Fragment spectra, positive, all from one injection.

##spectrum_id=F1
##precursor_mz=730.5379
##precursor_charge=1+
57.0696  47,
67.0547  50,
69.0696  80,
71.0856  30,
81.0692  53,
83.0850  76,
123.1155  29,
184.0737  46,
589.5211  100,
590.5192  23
Composition C40H77NO8P+; not identified further. Likely class: Glycerophospholipids. RT 25.5 min.
Peak formulas, by exact mass: 184.0737 = C5H15NO4P+; 83.0850 = C6H11+; 81.0692 = C6H9+; 71.0856 = C5H11+; 69.0696 = C5H9+; 67.0547 = C5H7+; 57.0696 = C4H9+

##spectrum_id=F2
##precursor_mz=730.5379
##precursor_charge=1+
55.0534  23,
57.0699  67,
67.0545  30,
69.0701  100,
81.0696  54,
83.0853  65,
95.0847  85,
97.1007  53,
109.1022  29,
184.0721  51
phosphatidylcholine; PC 32:2; C40H76NO8P; [M+H]+. Only the total of carbons and double bonds is known. RT 25.5 min.
Peak formulas, by exact mass: 184.0721 = C9H12O4+•; 97.1007 = C7H13+; 95.0847 = C7H11+; 83.0853 = C6H11+; 81.0696 = C6H9+; 69.0701 = C5H9+; 67.0545 = C5H7+; 57.0699 = C4H9+; 55.0534 = C4H7+

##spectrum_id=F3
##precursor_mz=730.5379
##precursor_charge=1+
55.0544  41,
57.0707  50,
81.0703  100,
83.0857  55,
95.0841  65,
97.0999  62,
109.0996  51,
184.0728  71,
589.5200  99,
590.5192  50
Composition C40H77NO8P+; not identified further. RT 25.5 min.
Peak formulas, by exact mass: 589.5200 = C38H69O4+ (loss of C2H8NO4P); 184.0728 = C5H15NO4P+; 83.0857 = C6H11+; 81.0703 = C6H9+; 57.0707 = C4H9+; 55.0544 = C4H7+

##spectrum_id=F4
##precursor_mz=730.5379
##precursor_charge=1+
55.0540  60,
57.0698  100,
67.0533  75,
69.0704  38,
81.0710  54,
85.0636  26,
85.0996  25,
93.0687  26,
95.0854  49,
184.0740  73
phosphatidylcholine; PC 32:2; C40H76NO8P; [M+H]+. RT 25.5 min.
Peak formulas, by exact mass: 184.0740 = C5H15NO4P+; 95.0854 = C7H11+; 69.0704 = C5H9+; 67.0533 = C5H7+; 57.0698 = C4H9+; 55.0540 = C4H7+

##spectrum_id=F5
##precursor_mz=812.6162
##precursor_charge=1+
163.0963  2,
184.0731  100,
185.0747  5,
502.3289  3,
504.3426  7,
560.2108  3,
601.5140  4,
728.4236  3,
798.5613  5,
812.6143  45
phosphatidylcholine; PC 38:3; C46H86NO8P; [M+H]+. RT 25.5 min.
Peak formulas, by exact mass: 812.6143 = precursor; 184.0731 = C5H15NO4P+

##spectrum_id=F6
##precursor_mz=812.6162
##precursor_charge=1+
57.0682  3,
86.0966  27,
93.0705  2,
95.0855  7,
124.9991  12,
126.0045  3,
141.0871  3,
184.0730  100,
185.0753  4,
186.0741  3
Level 3: PC 38:3 | C46H86NO8P | [M+H]+. RT 25.5 min.
Peak formulas, by exact mass: 184.0730 = C5H15NO4P+; 124.9991 = C2H6O4P+; 95.0855 = C7H11+; 86.0966 = C5H12N+

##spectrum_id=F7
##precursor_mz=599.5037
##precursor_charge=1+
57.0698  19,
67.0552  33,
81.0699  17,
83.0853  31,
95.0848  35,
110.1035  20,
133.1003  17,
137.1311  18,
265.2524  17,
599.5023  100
Composition C39H67O4+; not identified further. RT 25.6 min.
Peak formulas, by exact mass: 599.5023 = precursor; 265.2524 = C18H33O+; 133.1003 = C10H13+; 95.0848 = C7H11+; 83.0853 = C6H11+; 81.0699 = C6H9+; 67.0552 = C5H7+; 57.0698 = C4H9+

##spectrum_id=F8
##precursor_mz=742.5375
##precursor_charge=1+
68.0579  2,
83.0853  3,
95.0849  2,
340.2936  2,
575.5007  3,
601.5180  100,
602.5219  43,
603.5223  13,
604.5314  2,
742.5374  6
Lipid: PE 36:3 (C41H76NO8P, [M+H]+). RT 25.6 min.
Peak formulas, by exact mass: 742.5374 = precursor; 601.5180 = C39H69O4+ (loss of C2H8NO4P)

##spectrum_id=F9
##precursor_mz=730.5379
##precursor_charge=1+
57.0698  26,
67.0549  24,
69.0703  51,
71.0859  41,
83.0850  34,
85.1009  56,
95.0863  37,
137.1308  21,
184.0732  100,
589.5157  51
Composition C40H77NO8P+; not identified further. Likely class: Glycerophospholipids. RT 25.6 min.
Peak formulas, by exact mass: 184.0732 = C5H15NO4P+; 95.0863 = C7H11+; 85.1009 = C6H13+; 83.0850 = C6H11+; 71.0859 = C5H11+; 69.0703 = C5H9+; 67.0549 = C5H7+; 57.0698 = C4H9+

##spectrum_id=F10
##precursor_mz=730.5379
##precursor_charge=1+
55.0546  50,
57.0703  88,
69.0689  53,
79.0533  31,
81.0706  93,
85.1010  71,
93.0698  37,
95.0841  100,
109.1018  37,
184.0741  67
Level 3: PC 32:2 | C40H76NO8P | [M+H]+. Sum composition; the individual chains are not resolved. RT 25.6 min.
Peak formulas, by exact mass: 184.0741 = C5H15NO4P+; 109.1018 = C8H13+; 93.0698 = C7H9+; 85.1010 = C6H13+; 81.0706 = C6H9+; 79.0533 = C6H7+; 57.0703 = C4H9+; 55.0546 = C4H7+

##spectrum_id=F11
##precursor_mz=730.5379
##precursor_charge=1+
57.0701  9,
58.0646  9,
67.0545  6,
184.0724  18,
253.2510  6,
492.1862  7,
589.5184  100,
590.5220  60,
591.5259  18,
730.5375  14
Composition C40H77NO8P+; not identified further. Likely class: Glycerophospholipids. RT 25.6 min.
Peak formulas, by exact mass: 730.5375 = precursor; 589.5184 = C38H69O4+ (loss of C2H8NO4P); 184.0724 = C5H15NO4P+; 67.0545 = C5H7+; 58.0646 = C3H8N+; 57.0701 = C4H9+

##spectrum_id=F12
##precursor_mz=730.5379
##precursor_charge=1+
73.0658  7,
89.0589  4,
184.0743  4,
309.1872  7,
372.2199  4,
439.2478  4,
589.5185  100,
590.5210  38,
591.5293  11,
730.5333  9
PE 35:2, C40H76NO8P, [M+H]+; phosphatidylethanolamine by its class-specific fragments. RT 25.7 min.
Peak formulas, by exact mass: 730.5333 = precursor; 589.5185 = C38H69O4+ (loss of C2H8NO4P); 73.0658 = C4H9O+

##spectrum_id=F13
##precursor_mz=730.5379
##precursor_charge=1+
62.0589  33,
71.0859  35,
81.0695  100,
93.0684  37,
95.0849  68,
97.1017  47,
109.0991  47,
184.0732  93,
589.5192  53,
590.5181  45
Composition C40H77NO8P+; not identified further. Likely class: Glycerophospholipids. RT 25.7 min.
Peak formulas, by exact mass: 589.5192 = C38H69O4+ (loss of C2H8NO4P); 184.0732 = C5H15NO4P+; 97.1017 = C7H13+; 95.0849 = C7H11+; 81.0695 = C6H9+; 71.0859 = C5H11+

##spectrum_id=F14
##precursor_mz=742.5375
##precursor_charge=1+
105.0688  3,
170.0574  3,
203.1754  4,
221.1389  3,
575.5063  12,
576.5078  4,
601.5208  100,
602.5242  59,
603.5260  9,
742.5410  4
Level 3: PE 36:3 | C41H76NO8P | [M+H]+. RT 25.7 min.
Peak formulas, by exact mass: 742.5410 = precursor; 601.5208 = C39H69O4+ (loss of C2H8NO4P); 575.5063 = C40H65NO+•

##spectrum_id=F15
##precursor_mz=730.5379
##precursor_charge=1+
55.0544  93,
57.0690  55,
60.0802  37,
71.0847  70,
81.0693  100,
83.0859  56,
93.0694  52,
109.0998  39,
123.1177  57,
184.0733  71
Composition C40H77NO8P+; not identified further. Likely class: Glycerophospholipids. RT 25.7 min.
Peak formulas, by exact mass: 184.0733 = C5H15NO4P+; 123.1177 = C9H15+; 93.0694 = C7H9+; 83.0859 = C6H11+; 81.0693 = C6H9+; 71.0847 = C5H11+; 57.0690 = C4H9+; 55.0544 = C4H7+

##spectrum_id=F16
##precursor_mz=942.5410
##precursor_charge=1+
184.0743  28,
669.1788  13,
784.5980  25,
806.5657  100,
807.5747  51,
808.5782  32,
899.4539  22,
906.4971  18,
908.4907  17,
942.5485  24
No confident match or formula. RT 25.8 min.

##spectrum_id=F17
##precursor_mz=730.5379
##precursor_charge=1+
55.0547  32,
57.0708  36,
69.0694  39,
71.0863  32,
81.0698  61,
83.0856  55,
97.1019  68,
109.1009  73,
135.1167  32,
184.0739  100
Composition C40H77NO8P+; not identified further. Likely class: Glycerophospholipids. RT 25.8 min.
Peak formulas, by exact mass: 184.0739 = C5H15NO4P+; 135.1167 = C10H15+; 109.1009 = C8H13+; 97.1019 = C7H13+; 83.0856 = C6H11+; 81.0698 = C6H9+; 71.0863 = C5H11+; 69.0694 = C5H9+; 57.0708 = C4H9+; 55.0547 = C4H7+

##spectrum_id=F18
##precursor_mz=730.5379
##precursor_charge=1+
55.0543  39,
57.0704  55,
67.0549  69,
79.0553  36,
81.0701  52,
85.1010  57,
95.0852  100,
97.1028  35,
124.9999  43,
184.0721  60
PC 32:2, C40H76NO8P, [M+H]+; phosphatidylcholine by its class-specific fragments. RT 25.8 min.
Peak formulas, by exact mass: 184.0721 = C9H12O4+•; 124.9999 = C2H6O4P+; 95.0852 = C7H11+; 85.1010 = C6H13+; 81.0701 = C6H9+; 67.0549 = C5H7+; 57.0704 = C4H9+; 55.0543 = C4H7+

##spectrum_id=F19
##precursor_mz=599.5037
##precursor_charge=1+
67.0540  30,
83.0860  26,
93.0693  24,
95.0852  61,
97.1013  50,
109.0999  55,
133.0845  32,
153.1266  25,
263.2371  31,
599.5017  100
Composition C39H67O4+; not identified further. RT 25.8 min.
Peak formulas, by exact mass: 599.5017 = precursor; 263.2371 = C18H31O+; 153.1266 = C10H17O+; 97.1013 = C7H13+; 95.0852 = C7H11+; 93.0693 = C7H9+; 83.0860 = C6H11+; 67.0540 = C5H7+

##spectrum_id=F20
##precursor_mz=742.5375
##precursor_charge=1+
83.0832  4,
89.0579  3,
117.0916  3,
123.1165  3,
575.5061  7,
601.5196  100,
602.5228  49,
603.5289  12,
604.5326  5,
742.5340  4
Fragments are those of a phosphatidylethanolamine. Mass fits PE 36:3, C41H76NO8P, as [M+H]+. RT 25.8 min.
Peak formulas, by exact mass: 742.5340 = precursor; 601.5196 = C39H69O4+ (loss of C2H8NO4P)

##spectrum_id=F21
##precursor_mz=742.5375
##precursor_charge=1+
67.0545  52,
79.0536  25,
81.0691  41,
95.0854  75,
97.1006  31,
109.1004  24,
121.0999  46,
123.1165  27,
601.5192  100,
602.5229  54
Composition C41H77NO8P+; not identified further. Likely class: Glycerophospholipids. RT 25.8 min.
Peak formulas, by exact mass: 601.5192 = C39H69O4+ (loss of C2H8NO4P); 123.1165 = C9H15+; 109.1004 = C8H13+; 97.1006 = C7H13+; 95.0854 = C7H11+; 81.0691 = C6H9+; 79.0536 = C6H7+; 67.0545 = C5H7+

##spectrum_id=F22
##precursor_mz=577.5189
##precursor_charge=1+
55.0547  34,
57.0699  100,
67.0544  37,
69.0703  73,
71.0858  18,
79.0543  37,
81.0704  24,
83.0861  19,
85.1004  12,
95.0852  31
Composition C37H69O4+; not identified further. Likely class: Glycerolipids. RT 25.9 min.
Peak formulas, by exact mass: 95.0852 = C7H11+; 85.1004 = C6H13+; 83.0861 = C6H11+; 81.0704 = C6H9+; 79.0543 = C6H7+; 71.0858 = C5H11+; 69.0703 = C5H9+; 67.0544 = C5H7+; 57.0699 = C4H9+; 55.0547 = C4H7+

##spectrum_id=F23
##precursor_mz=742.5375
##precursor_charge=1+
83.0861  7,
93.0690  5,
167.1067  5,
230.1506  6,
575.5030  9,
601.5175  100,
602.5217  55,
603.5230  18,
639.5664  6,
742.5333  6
Level 3: PE 36:3 | C41H76NO8P | [M+H]+. RT 26.0 min.
Peak formulas, by exact mass: 742.5333 = precursor; 601.5175 = C39H69O4+ (loss of C2H8NO4P); 575.5030 = C37H67O4+ (loss of C4H10NO4P); 167.1067 = C10H15O2+; 93.0690 = C7H9+; 83.0861 = C6H11+

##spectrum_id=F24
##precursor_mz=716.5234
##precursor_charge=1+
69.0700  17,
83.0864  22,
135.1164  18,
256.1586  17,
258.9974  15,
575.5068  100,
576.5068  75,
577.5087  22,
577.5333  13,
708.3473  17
[M+H]+ of PE 34:2, C39H74NO8P (rule-based lipid annotation). RT 26.0 min.
Peak formulas, by exact mass: 135.1164 = C10H15+; 83.0864 = C6H11+; 69.0700 = C5H9+

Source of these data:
Organism or sample type: Tolypocladium inflatum
Instrument: 6545 Q-TOF LC/MS
Preparation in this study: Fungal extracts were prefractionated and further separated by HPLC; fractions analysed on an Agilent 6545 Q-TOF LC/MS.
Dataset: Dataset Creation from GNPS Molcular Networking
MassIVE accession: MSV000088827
